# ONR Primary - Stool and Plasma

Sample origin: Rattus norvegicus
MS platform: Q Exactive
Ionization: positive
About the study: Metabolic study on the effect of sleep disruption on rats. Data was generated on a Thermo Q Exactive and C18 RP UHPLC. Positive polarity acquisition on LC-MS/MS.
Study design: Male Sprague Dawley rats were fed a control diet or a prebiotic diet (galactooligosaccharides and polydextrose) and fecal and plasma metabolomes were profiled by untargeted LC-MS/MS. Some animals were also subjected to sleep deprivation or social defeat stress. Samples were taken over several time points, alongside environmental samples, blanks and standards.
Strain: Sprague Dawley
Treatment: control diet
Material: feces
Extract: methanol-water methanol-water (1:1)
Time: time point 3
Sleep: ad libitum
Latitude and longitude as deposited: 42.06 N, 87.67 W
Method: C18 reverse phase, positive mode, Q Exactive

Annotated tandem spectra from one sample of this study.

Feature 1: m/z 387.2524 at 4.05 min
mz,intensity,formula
81.070,84,
93.070,66,C7H9+
95.086,110,C7H11+
105.070,73,C8H9+
107.086,87,C8H11+
109.102,54,
111.081,78,
119.086,84,C9H11+
131.086,58,C10H11+
133.101,75,C10H13+
143.086,49,C11H11+
145.101,79,C11H13+
157.101,120,C12H13+
159.117,62,C12H15+
169.101,52,C13H13+
171.117,58,C13H15+
175.112,51,C12H15O+
183.117,77,C14H15+
185.132,50,C14H17+
197.133,54,C15H17+
209.132,212,C16H17+
211.148,71,C16H19+
215.143,54,C15H19O+
223.148,73,C17H19+
227.142,153,C16H19O+
245.154,50,C16H21O2+
286.192,74,
293.190,63,
315.211,87,C24H27+ (loss of H8O4)
323.238,62,C23H31O+ (loss of CH2O2 + H2O)
333.221,333,C24H29O+ (loss of 3 H2O)
351.231,559,C24H31O2+ (loss of 2 H2O)
352.235,86,
369.242,607,C24H33O3+ (loss of H2O)
370.245,87,
387.253,999,C24H35O4+ (precursor)
Annotation: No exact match. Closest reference: 3alpha,6beta,7beta,12alpha-Tetrahydroxy-5beta-cholan-24-oic Acid, CC(CCC(=O)O)C1CCC2C3C(O)C(O)C4CC(O)CCC4(C)C3CC(O)C12C ([M+H-2H2O]+ 389.2686), shifted by -2.0157 (-H2). Ion formula C24H35O4+. Treat the relationship as a lead only.

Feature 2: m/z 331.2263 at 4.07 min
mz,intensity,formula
81.070,101,C6H9+
83.086,68,C6H11+
85.065,175,C5H9O+
93.070,121,C7H9+
95.086,186,C7H11+
105.070,142,C8H9+
107.086,163,C8H11+
109.102,93,C8H13+
119.086,121,C9H11+
121.101,133,C9H13+
131.086,69,C10H11+
133.101,181,C10H13+
135.117,94,C10H15+
145.101,187,C11H13+
147.116,247,C11H15+
159.117,168,C12H15+
161.132,81,C12H17+
165.091,73,C10H13O2+
169.101,106,C13H13+
171.117,146,C13H15+
173.132,85,C13H17+
175.112,97,C12H15O+
183.116,79,C14H15+
197.133,96,C15H17+
211.149,86,C16H19+
251.179,113,C19H23+ (loss of C2H8O3)
253.195,153,C19H25+ (loss of C2H6O3)
257.154,76,C17H21O2+ (loss of C4H10O)
267.213,80,
271.205,192,C19H27O+ (loss of C2H4O2)
285.185,93,C19H25O2+ (loss of C2H6O)
287.202,72,C19H27O2+ (loss of C2H4O)
289.215,157,
295.205,208,
313.216,426,C21H29O2+ (loss of H2O)
331.227,999,C21H31O3+ (precursor)
Annotation: Composition C21H31O3+; not identified further.

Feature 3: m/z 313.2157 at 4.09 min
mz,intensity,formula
54.932,42,
55.055,60,C4H7+
81.070,77,C6H9+
83.086,71,C6H11+
85.065,86,C5H9O+
95.086,121,C7H11+
107.086,144,C8H11+
119.086,176,C9H11+
121.102,93,C9H13+
126.091,92,
143.085,66,C11H11+
145.101,92,C11H13+
147.117,86,C11H15+
157.101,95,C12H13+
159.117,186,C12H15+
171.117,238,C13H15+
173.133,77,C13H17+
183.117,114,C14H15+
185.134,62,
197.134,54,
199.149,62,C15H19+
211.149,80,C16H19+
251.181,58,
253.195,131,C19H25+ (loss of C2H4O2)
295.206,171,C21H27O+ (loss of H2O)
306.877,54,
309.086,56,
313.216,999,C21H29O2+ (precursor)
Annotation: Composition C21H29O2+; not identified further.

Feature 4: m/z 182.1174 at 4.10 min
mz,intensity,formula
55.019,15,
105.070,16,
108.081,28,
110.097,14,
113.964,10,
122.097,999,C8H12N+ (loss of C2H4O2)
123.100,70,
136.075,37,
136.112,20,
164.071,48,
164.107,107,C10H14NO+ (loss of H2O)
170.083,16,
176.980,13,
182.118,399,C10H16NO2+ (precursor)
Annotation: C10H16NO2+; most likely C10H15NO2 as [M+H]+. No structure assigned.

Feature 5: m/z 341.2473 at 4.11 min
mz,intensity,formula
81.070,121,C6H9+
93.070,54,C7H9+
95.086,71,C7H11+
105.070,81,C8H9+
107.086,84,C8H11+
109.101,56,C8H13+
119.086,76,C9H11+
121.101,101,C9H13+
131.085,70,C10H11+
133.101,102,C10H13+
135.117,65,C10H15+
145.101,109,C11H13+
147.116,115,C11H15+
149.133,39,C11H17+
157.101,61,C12H13+
159.117,216,C12H15+
161.133,151,C12H17+
167.107,37,C10H15O2+
171.117,60,C13H15+
173.132,118,C13H17+
175.148,58,C13H19+
179.107,57,C11H15O2+
185.133,87,C14H17+
187.148,44,C14H19+
193.122,34,C12H17O2+
197.132,28,C15H17+
199.148,125,C15H19+
213.127,29,C15H17O+
213.164,94,C16H21+
254.202,31,C19H26+•
259.169,38,C17H23O2+ (loss of C6H10)
279.211,42,C21H27+ (loss of C2H6O2)
281.226,158,C21H29+ (loss of C2H4O2)
305.227,68,C23H29+ (loss of 2 H2O)
323.238,136,C23H31O+ (loss of H2O)
341.247,999,C23H33O2+ (precursor)
Annotation: Composition C23H33O2+; not identified further. Class: Steroids and steroid derivatives.
